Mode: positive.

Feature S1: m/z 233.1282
74.0609 / 14.5 (C3H8NO+ loss of C10H9NO)
86.0975 / 6.5 (C5H12N+ loss of C8H5NO2)
92.9261 / 4.5
102.0554 / 100.0 (C4H8NO2+ loss of C9H9N)
146.0598 / 33.9 (C9H8NO+ loss of C4H9NO)
187.0753 / 12.7 (C12H11O2+ loss of CH6N2)
188.0709 / 59.7 (C11H10NO2+ loss of C2H7N)
214.2255 / 4.7
233.1281 / 53.5 (C13H17N2O2+ (precursor))
What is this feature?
Composition C13H17N2O2+; not identified further. Likely class: Indoles and derivatives. Elutes at 1.2 min.

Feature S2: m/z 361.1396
84.0817 / 7.3 (C5H10N+)
86.0972 / 18.8 (C5H12N+)
129.1029 / 7.5 (C6H13N2O+)
143.1607 / 4.7
181.0974 / 100.0 (C9H13N2O2+ loss of C9H8O4)
202.1079 / 5.3 (C9H16NO4+ loss of C9H5NO2)
203.0133 / 5.3
270.1106 / 6.5
272.1286 / 5.9 (C16H18NO3+ loss of C2H3NO3)
287.1397 / 13.6 (C16H19N2O3+ loss of C2H2O3)
311.1996 / 5.0
343.1295 / 9.2 (C18H19N2O5+ loss of H2O)
361.1403 / 24.9 (C18H21N2O6+ (precursor))
Annotation?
Ion C18H21N2O6+, likely [M+H]+ of C18H20N2O6; structure open. Elutes at 1.2 min.

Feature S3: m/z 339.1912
69.0707 / 6.0 (C5H9+)
70.0658 / 14.3 (C4H8N+)
81.0344 / 5.6 (C5H5O+)
83.0496 / 4.8 (C5H7O+)
84.0452 / 12.2 (C4H6NO+)
84.0813 / 17.6 (C5H10N+)
86.0970 / 8.8 (C5H12N+)
96.0449 / 37.6 (C5H6NO+)
101.0601 / 7.4 (C5H9O2+)
102.0555 / 7.6 (C4H8NO2+)
110.0723 / 5.8
111.0445 / 5.5 (C6H7O2+)
116.0710 / 4.8 (C5H10NO2+)
129.1029 / 6.3 (C6H13N2O+)
130.0501 / 9.1 (C5H8NO3+)
136.0759 / 7.0 (C8H10NO+)
165.0548 / 91.9 (C9H9O3+ loss of C8H18N2O2)
225.1223 / 5.7
239.1396 / 11.8 (C12H19N2O3+ loss of C5H8O2)
293.1857 / 7.2 (C16H25N2O3+ loss of CH2O2)
321.0972 / 4.8
339.1922 / 100.0 (C17H27N2O5+ (precursor))
Which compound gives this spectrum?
Composition C17H27N2O5+; not identified further. Elutes at 2.0 min.

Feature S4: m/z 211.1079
68.0500 / 7.9 (C4H6N+ loss of C6H9NO3)
77.0951 / 5.8
95.0497 / 7.6 (C6H7O+ loss of C4H8N2O2)
101.0608 / 5.0 (C5H9O2+ loss of C5H6N2O)
110.9965 / 5.4
119.0858 / 6.7 (C9H11+ loss of CH4N2O3)
125.0711 / 22.2 (C6H9N2O+ loss of C4H6O2)
126.0374 / 5.5
137.0598 / 5.9 (C8H9O2+ loss of C2H6N2O)
150.0917 / 100.0 (C9H12NO+ loss of CH3NO2)
153.1472 / 5.5
165.0906 / 6.4
165.1025 / 25.0 (C9H13N2O+ loss of CH2O2)
167.1196 / 5.7
168.1019 / 25.2 (C9H14NO2+ loss of HNCO)
176.0709 / 35.5 (C10H10NO2+ loss of H2O + NH3)
191.1934 / 6.1
193.0834 / 6.7
193.0987 / 10.4
193.1224 / 7.6
194.0813 / 19.0 (C10H12NO3+ loss of NH3)
211.1099 / 40.4 (C10H15N2O3+ (precursor))
Identity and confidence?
Composition C10H15N2O3+; not identified further. Elutes at 1.8 min.

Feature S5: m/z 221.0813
82.0286 / 3.1
86.0971 / 16.0
91.0547 / 5.1 (C7H7+ loss of C5H6O4)
103.1232 / 2.8
120.0813 / 3.7
129.0705 / 3.0
135.0448 / 4.2 (C8H7O2+ loss of C4H6O2)
136.0747 / 2.5
143.0495 / 3.9
147.0809 / 3.0
157.0651 / 3.0
161.0599 / 83.0 (C10H9O2+ loss of C2H4O2)
162.0551 / 5.8
163.0390 / 100.0 (C9H7O3+ loss of C3H6O)
175.0751 / 17.7 (C11H11O2+ loss of CH2O2)
179.0687 / 2.7
179.8916 / 2.8
203.0699 / 4.2 (C12H11O3+ loss of H2O)
204.0654 / 4.8
204.1388 / 10.0
221.0807 / 34.2 (C12H13O4+ (precursor))
What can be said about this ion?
The ion is best explained as C12H13O4+. Elutes at 1.4 min.

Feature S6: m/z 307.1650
70.0659 / 28.1 (C4H8N+)
81.0344 / 5.6 (C5H5O+)
96.0452 / 8.4 (C5H6NO+)
97.0849 / 5.1
110.0602 / 12.4 (C6H8NO+ loss of C10H15NO3)
114.0554 / 19.2 (C5H8NO2+ loss of C11H15NO2)
116.0709 / 24.6 (C5H10NO2+ loss of C11H13NO2)
120.0808 / 7.3 (C8H10N+ loss of C8H13NO4)
160.9259 / 5.4
181.0973 / 6.4 (C9H13N2O2+ loss of C7H10O2)
307.1658 / 100.0 (C16H23N2O4+ (precursor))
Best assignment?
Composition C16H23N2O4+; not identified further. Likely class: Carboxylic acids and derivatives. Elutes at 1.4 min.

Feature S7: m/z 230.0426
66.0629 / 1.8
70.0659 / 6.1
86.0971 / 9.8
110.0603 / 9.2 (C6H8NO+ loss of C4HNaO3)
116.0709 / 8.5
121.0652 / 26.3 (C8H9O+ loss of C2NNaO3)
139.0961 / 1.9
184.0419 / 2.4
212.0915 / 3.4
230.0427 / 100.0 (C10H9NNaO4+ (precursor))
Which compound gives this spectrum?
Composition C10H9NNaO4+; not identified further. This ion alone may not settle the call. Elutes at 1.4 min.

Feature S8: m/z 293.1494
70.0659 / 26.9 (C4H8N+)
83.0497 / 7.2 (C5H7O+)
88.9087 / 2.1
96.0450 / 24.7 (C5H6NO+ loss of C10H15NO3)
110.0606 / 2.1
114.0554 / 37.3 (C5H8NO2+ loss of C10H13NO2)
115.9623 / 2.2
116.0711 / 20.5 (C5H10NO2+ loss of C10H11NO2)
127.0395 / 2.5 (C6H7O3+ loss of C9H14N2O)
133.1566 / 2.3
134.0070 / 2.2
139.0865 / 2.8 (C7H11N2O+ loss of C8H10O3)
143.0683 / 2.2
150.0918 / 4.2 (C9H12NO+ loss of C6H9NO3)
152.1071 / 5.8 (C9H14NO+ loss of C6H7NO3)
165.1022 / 2.5 (C9H13N2O+ loss of C6H8O3)
167.0816 / 57.2 (C8H11N2O2+ loss of C7H10O2)
178.8281 / 2.3
247.1428 / 4.6
248.0919 / 11.3 (C13H14NO4+ loss of C2H7N)
275.1037 / 2.3
293.1493 / 100.0 (C15H21N2O4+ (precursor))
What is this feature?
Composition C15H21N2O4+; not identified further. Likely class: Carboxylic acids and derivatives. Elutes at 1.5 min.
Candidates for C15H20N2O4 [M+H]+, with the chance of each: O=C(O)C1CCCN1C(=O)CCCCn1ccccc1=O 17%; none of these 83%

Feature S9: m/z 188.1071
52.0072 / 0.7
106.8537 / 0.7
107.0734 / 1.6
118.0654 / 4.6 (C8H8N+ loss of C4H6O)
142.0651 / 2.8 (C10H8N+ loss of C2H6O)
144.0810 / 7.5 (C10H10N+ loss of C2H4O)
146.0601 / 21.7 (C9H8NO+ loss of C3H6)
170.0602 / 11.7
188.1071 / 100.0 (C12H14NO+ (precursor))
Annotation?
Composition C12H14NO+; not identified further. Elutes at 1.7 min.
Candidates for C12H13NO [M+H]+, with the chance of each: 1-propan-2-ylindole-3-carbaldehyde, CC(C)n1cc(C=O)c2ccccc21 17%; none of these 83%

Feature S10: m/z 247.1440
60.0816 / 52.4 (C3H10N+ loss of C11H9NO2)
72.0815 / 4.5 (C4H10N+ loss of C10H9NO2)
72.9367 / 3.7
73.0393 / 4.0 (C2H5N2O+ loss of C12H14O)
84.0813 / 5.5 (C5H10N+ loss of C9H9NO2)
96.9342 / 3.8
116.9169 / 3.4
124.0872 / 6.9
134.9729 / 4.0
144.0808 / 6.3 (C10H10N+ loss of C4H9NO2)
146.0602 / 44.3 (C9H8NO+ loss of C5H11NO)
173.0588 / 3.8
188.0707 / 100.0 (C11H10NO2+ loss of C3H9N)
201.0541 / 4.4
247.1417 / 26.5
Identity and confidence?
Composition C14H19N2O2+; not identified further. Likely class: Carboxylic acids and derivatives. Elutes at 1.2 min.

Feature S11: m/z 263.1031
69.0342 / 5.8 (C4H5O+ loss of C9H10N2O3)
70.0659 / 24.5 (C4H8N+ loss of C9H7NO4)
72.0815 / 5.3 (C4H10N+ loss of C9H5NO4)
81.0345 / 11.8 (C5H5O+ loss of C8H10N2O3)
84.0816 / 6.5 (C5H10N+ loss of C8H5NO4)
86.0974 / 7.2
116.0709 / 100.0 (C5H10NO2+ loss of C8H5NO2)
120.0811 / 86.1 (C8H10N+ loss of C5H5NO4)
130.0657 / 11.1 (C9H8N+ loss of C4H7NO4)
157.0762 / 92.0 (C10H9N2+ loss of C3H6O4)
158.0612 / 12.8 (C10H8NO+ loss of C3H7NO3)
163.0866 / 5.9 (C9H11N2O+ loss of C4H4O3)
175.0874 / 41.5 (C10H11N2O+ loss of C3H4O3)
184.1344 / 5.2
190.8848 / 4.5
199.0883 / 5.2
203.0669 / 6.4
203.0852 / 23.2
217.0871 / 15.3
221.0928 / 36.0 (C11H13N2O3+ loss of C2H2O)
245.0954 / 6.4
245.1286 / 6.3
Best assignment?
Composition C13H15N2O4+; not identified further. Elutes at 2.0 min.
Candidates for C13H14N2O4 [M+H]+, with the chance of each: CC(=O)N1C(C(=O)O)CC2(O)c3ccccc3NC12 16%; none of these 84%

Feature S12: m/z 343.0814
70.0661 / 8.2
72.0818 / 5.7
81.0344 / 3.5
84.0454 / 2.5
84.0816 / 6.6
86.0973 / 9.2
101.0606 / 4.2
116.0710 / 5.8
120.0816 / 2.6
129.1029 / 6.0
137.0234 / 36.1 (C7H5O3+)
147.0446 / 2.6
163.0398 / 7.8 (C9H7O3+ loss of C9H8O4)
186.0876 / 5.3
198.1124 / 2.5
237.0542 / 4.2 (C15H9O3+ loss of C3H6O4)
255.0648 / 13.1 (C15H11O4+ loss of C3H4O3)
265.0499 / 14.0 (C16H9O4+ loss of C2H6O3)
283.0601 / 100.0 (C16H11O5+ loss of C2H4O2)
297.0770 / 5.1 (C17H13O5+ loss of CH2O2)
325.0715 / 21.6 (C18H13O6+ loss of H2O)
343.0829 / 10.5 (C18H15O7+ (precursor))
Identity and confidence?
Composition C18H15O7+; not identified further. Elutes at 2.0 min.

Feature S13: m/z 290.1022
84.9285 / 3.5
108.0453 / 11.9 (C6H6NO+ loss of C9H10O4)
109.0529 / 6.1 (C6H7NO+•)
126.0555 / 3.4 (C6H8NO2+ loss of C9H8O3)
136.0339 / 4.2
165.0554 / 7.7 (C9H9O3+ loss of C6H7NO2)
230.0820 / 14.2 (C13H12NO3+ loss of C2H4O2)
272.0922 / 44.6 (C15H14NO4+ loss of H2O)
272.1211 / 5.4
290.1034 / 100.0 (C15H16NO5+ (precursor))
Best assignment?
Composition C15H16NO5+; not identified further. Elutes at 1.5 min.

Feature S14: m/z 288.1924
70.0660 / 10.8 (C4H8N+)
72.0815 / 32.0 (C4H10N+)
84.0453 / 5.9 (C4H6NO+)
84.0818 / 16.8 (C5H10N+)
86.0971 / 37.4 (C5H12N+)
107.0489 / 4.3 (C7H7O+ loss of C6H19N3O3)
129.1024 / 100.0 (C6H13N2O+ loss of C7H13NO3)
132.1028 / 6.0 (C6H14NO2+ loss of C7H12N2O2)
143.1182 / 40.7 (C7H15N2O+ loss of C6H11NO3)
157.0973 / 13.7 (C7H13N2O2+ loss of C6H13NO2)
168.1388 / 6.0 (C10H18NO+ loss of C3H8N2O3)
171.1132 / 5.9 (C8H15N2O2+ loss of C5H11NO2)
175.1189 / 6.0
188.0766 / 5.4
270.0775 / 8.8
270.1128 / 7.6
Which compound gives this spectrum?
Ion C13H26N3O4+, likely [M+H]+ of C13H25N3O4; structure open. Likely class: Carboxylic acids and derivatives. Elutes at 2.0 min.
Candidates for C13H25N3O4 [M+H]+, with the chance of each: Gly-Val-Leu, CC(C)CC(NC(=O)C(NC(=O)CN)C(C)C)C(=O)O 32%; Gly-Val-Ile, CCC(C)C(NC(=O)C(NC(=O)CN)C(C)C)C(=O)O 7%; none of these 61%

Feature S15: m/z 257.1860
70.0659 / 5.1 (C4H8N+ loss of C9H17NO3)
84.0448 / 2.7
84.0815 / 3.0
86.0969 / 3.6
98.0970 / 100.0 (C6H12N+ loss of C7H13NO3)
108.0826 / 2.7
182.0966 / 6.9
257.1862 / 46.9 (C13H25N2O3+ (precursor))
Identity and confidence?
Ion C13H25N2O3+, likely [M+H]+ of C13H24N2O3; structure open. Likely class: Carboxylic acids and derivatives. Elutes at 2.0 min.

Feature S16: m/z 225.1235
70.0659 / 2.6 (C4H8N+ loss of C7H9NO3)
79.0547 / 2.8 (C6H7+ loss of C5H10N2O3)
82.0657 / 5.4 (C5H8N+ loss of C6H9NO3)
84.0450 / 4.3 (C4H6NO+ loss of C7H11NO2)
84.0816 / 3.5 (C5H10N+ loss of C6H7NO3)
86.0972 / 5.4 (C5H12N+ loss of C6H5NO3)
129.0665 / 2.6
137.0606 / 3.9 (C8H9O2+ loss of C3H8N2O)
148.0996 / 2.6
151.0759 / 6.6 (C9H11O2+ loss of C2H6N2O)
153.1022 / 7.4 (C8H13N2O+ loss of C3H4O2)
161.1079 / 27.5 (C10H13N2+ loss of CH2O2 + H2O)
165.0912 / 3.4 (C10H13O2+ loss of CH4N2O)
179.0707 / 10.8 (C10H11O3+ loss of CH6N2)
179.1182 / 65.0 (C10H15N2O+ loss of CH2O2)
183.0780 / 2.8
189.1026 / 17.7 (C11H13N2O+ loss of 2 H2O)
197.1287 / 2.9 (C10H17N2O2+ loss of CO)
207.0655 / 4.2
207.1133 / 58.2 (C11H15N2O2+ loss of H2O)
211.0718 / 6.1
225.1237 / 100.0 (C11H17N2O3+ (precursor))
What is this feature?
Composition C11H17N2O3+; not identified further. Elutes at 2.0 min.

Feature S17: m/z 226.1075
55.0552 / 8.8 (C4H7+ loss of C7H9NO4)
82.0661 / 7.6 (C5H8N+ loss of C6H8O4)
100.0766 / 7.3 (C5H10NO+ loss of C6H6O3)
101.0606 / 16.7 (C5H9O2+ loss of C6H7NO2)
126.0551 / 38.5 (C6H8NO2+ loss of C5H8O2)
138.0919 / 6.0 (C8H12NO+ loss of C3H4O3)
166.0866 / 10.3 (C9H12NO2+ loss of C2H4O2)
180.0667 / 7.4 (C9H10NO3+ loss of C2H6O)
180.1020 / 9.4 (C10H14NO2+ loss of CH2O2)
184.2306 / 5.5
202.8845 / 4.9
208.0983 / 22.6 (C11H14NO3+ loss of H2O)
226.1074 / 100.0 (C11H16NO4+ (precursor))
What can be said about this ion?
Composition C11H16NO4+; not identified further. Elutes at 1.5 min.

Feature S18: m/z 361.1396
70.0659 / 7.4 (C4H8N+)
72.0816 / 5.3 (C4H10N+)
76.9336 / 4.4
84.0814 / 12.5 (C5H10N+)
86.0971 / 11.3 (C5H12N+)
129.1024 / 7.6 (C6H13N2O+)
139.0870 / 5.0 (C7H11N2O+)
167.0817 / 100.0 (C8H11N2O2+ loss of C10H10O4)
168.1023 / 47.6 (C9H14NO2+ loss of C9H7NO4)
177.0547 / 8.7 (C10H9O3+ loss of C8H12N2O3)
181.0990 / 5.3
230.0812 / 5.8 (C13H12NO3+ loss of C5H9NO3)
258.1620 / 5.3
266.8135 / 5.5
287.1401 / 28.1 (C16H19N2O3+ loss of C2H2O3)
289.0592 / 5.4
306.7898 / 6.0
315.0921 / 5.0
315.1369 / 7.2
315.1710 / 11.5
343.1332 / 7.6
361.1357 / 27.6
Identity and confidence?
Ion C18H21N2O6+, likely [M+H]+ of C18H20N2O6; structure open. Elutes at 1.9 min.

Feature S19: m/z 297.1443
70.0660 / 9.7 (C4H8N+)
84.0814 / 12.8 (C5H10N+)
96.0449 / 5.2 (C5H6NO+)
97.0765 / 9.6 (C5H9N2+)
99.1207 / 4.9
108.0445 / 8.4 (C6H6NO+ loss of C8H15NO4)
120.0805 / 6.0 (C8H10N+ loss of C6H11NO5)
126.0552 / 19.4 (C6H8NO2+ loss of C8H13NO3)
136.0759 / 6.3 (C8H10NO+ loss of C6H11NO4)
154.0867 / 6.3 (C8H12NO2+ loss of C6H9NO3)
197.1288 / 16.6 (C10H17N2O2+ loss of C4H4O3)
251.1000 / 5.9
251.1403 / 11.7 (C13H19N2O3+ loss of CH2O2)
283.6910 / 5.3
297.1447 / 100.0 (C14H21N2O5+ (precursor))
Which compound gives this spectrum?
Best ion formula, uncertain: C14H21N2O5+. Elutes at 1.3 min.

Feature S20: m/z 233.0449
74.0608 / 2.6
84.0815 / 2.1
86.0969 / 3.5
91.0550 / 10.1
105.0341 / 2.2
115.0545 / 15.0 (C9H7+ loss of C3H2O5)
117.0700 / 2.2
120.0811 / 2.6
133.0651 / 12.9 (C9H9O+ loss of C3O4)
135.0441 / 3.1
143.0495 / 6.3 (C10H7O+ loss of C2H2O4)
159.0447 / 2.3
159.1002 / 2.4
161.0599 / 100.0 (C10H9O2+ loss of C2O3)
163.0394 / 7.8 (C9H7O3+ loss of C3H2O2)
173.0601 / 2.7
187.0388 / 19.6 (C11H7O3+ loss of CH2O2)
187.0760 / 4.4
191.0341 / 85.6 (C10H7O4+ loss of C2H2O)
191.0702 / 3.2
215.0349 / 8.1 (C12H7O4+ loss of H2O)
233.0447 / 25.4 (C12H9O5+ (precursor))
Identity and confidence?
Composition C12H9O5+; not identified further. Elutes at 2.0 min.

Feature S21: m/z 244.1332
70.0657 / 2.7 (C4H8N+ loss of C11H10O2)
84.0814 / 10.3 (C5H10N+ loss of C10H8O2)
105.0706 / 2.9 (C8H9+ loss of C7H9NO2)
131.0491 / 10.0 (C9H7O+ loss of C6H11NO)
149.0491 / 2.3
149.0593 / 11.4 (C9H9O2+ loss of C6H9N)
149.1077 / 8.3
152.1565 / 2.0
214.0863 / 6.7 (C13H12NO2+ loss of C2H6)
229.1099 / 26.8 (C14H15NO2+•)
244.1335 / 100.0 (C15H18NO2+ (precursor))
What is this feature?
Composition C15H18NO2+; not identified further. Elutes at 1.6 min.
Candidates for C15H17NO2 [M+H]+, with the chance of each: 4-methoxy-N-(4-methoxyphenyl)-N-methylaniline, COc1ccc(N(C)c2ccc(OC)cc2)cc1 17%; none of these 83%

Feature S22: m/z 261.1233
69.0704 / 3.6
70.0659 / 76.7 (C4H8N+ loss of C10H9NO3)
83.0500 / 3.8
84.0816 / 6.2
86.0971 / 12.2
91.9952 / 3.6
98.0611 / 5.3 (C5H8NO+ loss of C9H9NO2)
107.0494 / 32.5 (C7H7O+ loss of C7H10N2O2)
136.0758 / 53.4 (C8H10NO+ loss of C6H7NO2)
147.0448 / 5.7 (C9H7O2+ loss of C5H10N2O)
154.0739 / 7.5
155.0818 / 20.3 (C7H11N2O2+ loss of C7H6O)
157.9020 / 3.4
158.0928 / 3.5
187.0756 / 5.3
188.1085 / 4.1
201.0549 / 4.5
215.0705 / 9.2
219.0649 / 3.7
222.1874 / 3.7
233.1289 / 12.5 (C13H17N2O2+ loss of CO)
261.1230 / 100.0 (C14H17N2O3+ (precursor))
What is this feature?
[M+H]+ of C14H16N2O3. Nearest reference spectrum cyclo(tyrosyl-prolyl), O=C1C(Cc2ccc(O)cc2)N=C(O)C2CCCN12; the fit is partial, so an isomer is as likely. Compound class: Organic acids and derivatives / Carboxylic acids and derivatives. Elutes at 1.2 min.

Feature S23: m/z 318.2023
60.0451 / 7.0 (C2H6NO+)
70.0659 / 8.2 (C4H8N+)
72.0815 / 25.1 (C4H10N+)
84.0450 / 3.5
84.0812 / 7.3 (C5H10N+)
86.0971 / 16.2 (C5H12N+)
87.0558 / 10.7 (C3H7N2O+)
114.0917 / 12.7 (C6H12NO+)
159.1129 / 100.0 (C7H15N2O2+ loss of C7H13NO3)
163.0392 / 4.3 (C9H7O3+ loss of C5H21N3O2)
173.1288 / 4.0
187.1078 / 23.4 (C8H15N2O3+ loss of C6H13NO2)
272.0920 / 5.6
300.0864 / 7.0
300.1234 / 7.9
309.2072 / 6.2
Identity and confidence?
Ion C14H28N3O5+, likely [M+H]+ of C14H27N3O5; structure open. Likely class: Carboxylic acids and derivatives. Elutes at 1.9 min.
Candidates for C14H27N3O5 [M+H]+, with the chance of each: Ser-Val-Leu, CC(C)CC(NC(=O)C(NC(=O)C(N)CO)C(C)C)C(=O)O 15%; Ser-Val-Ile, CCC(C)C(NC(=O)C(NC(=O)C(N)CO)C(C)C)C(=O)O 12%; none of these 73%

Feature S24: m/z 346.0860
53.0375 / 3.1
63.9443 / 3.1
70.0659 / 9.0 (C4H8N+)
72.0816 / 7.3 (C4H10N+)
84.0812 / 6.4 (C5H10N+)
86.0971 / 22.2
98.8802 / 4.2
122.0591 / 3.7
135.0555 / 100.0 (C7H7N2O+)
150.0548 / 9.0 (C8H8NO2+ loss of C8H8N2O2S)
163.0628 / 5.3
180.0664 / 4.9 (C9H10NO3+ loss of C7H6N2OS)
181.0733 / 6.3
198.0754 / 6.0
199.1806 / 7.9
212.0379 / 66.2 (C9H10NO3S+ loss of C7H6N2O)
215.1385 / 9.2
312.1000 / 5.9
313.1057 / 33.2 (C16H15N3O4+•)
328.1192 / 6.6
346.0853 / 97.6 (C16H16N3O4S+ (precursor))
Identity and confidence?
Ion C16H16N3O4S+, likely [M+H]+ of C16H15N3O4S; structure open. Likely class: Benzimidazoles. Elutes at 1.9 min.
Candidates for C16H15N3O4S [M+H]+, with the chance of each: COc1c(C(=O)O)cnc(CSc2nc3ccc(O)cc3[nH]2)c1C (in silico) 19%; none of these 81%

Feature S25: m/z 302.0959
70.0657 / 4.4 (C4H8N+)
72.0815 / 26.8 (C4H10N+)
81.0344 / 2.4
84.0814 / 5.2 (C5H10N+)
86.0972 / 12.0
108.0810 / 2.2
116.0707 / 2.1
135.0554 / 47.5 (C7H7N2O+ loss of C8H9NOS)
136.0757 / 20.2 (C8H10NO+ loss of C7H6N2OS)
137.0834 / 17.5 (C8H11NO+•)
143.1180 / 36.4
154.0864 / 25.7 (C8H12NO2+ loss of C7H4N2S)
168.0479 / 100.0 (C8H10NOS+ loss of C7H6N2O)
171.1133 / 8.3
186.0920 / 2.1
243.0623 / 2.2
256.0708 / 9.2
256.0923 / 2.4
268.1088 / 2.9
269.1159 / 20.7 (C15H15N3O2+•)
284.1285 / 4.0
302.0972 / 92.5 (C15H16N3O2S+ (precursor))
Best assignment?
Ion C15H16N3O2S+, likely [M+H]+ of C15H15N3O2S; structure open. Likely class: Benzimidazoles. Elutes at 2.0 min.
Candidates for C15H15N3O2S [M+H]+, with the chance of each: Cc1c[nH]c(CSc2nc3ccc(O)cc3[nH]2)c(C)c1=O 28%; COc1ccnc(CSc2nc3c(O)cccc3[nH]2)c1C (in silico) 5%; none of these 67%

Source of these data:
Sample origin: Homo sapiens
Instrument: Q Exactive
Material: feces
Time: visit T1
Treatment: anti-inflammatory diet
Clinical group: rheumatoid arthritis
Method: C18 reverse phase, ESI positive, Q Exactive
Extract: methanol-water (1:1)
Data set: Pilot Anti-inflammatory Diet in Rheumatoid Arthritis Patients with Active Disease
Keywords: rheumatoid arthritis, diet
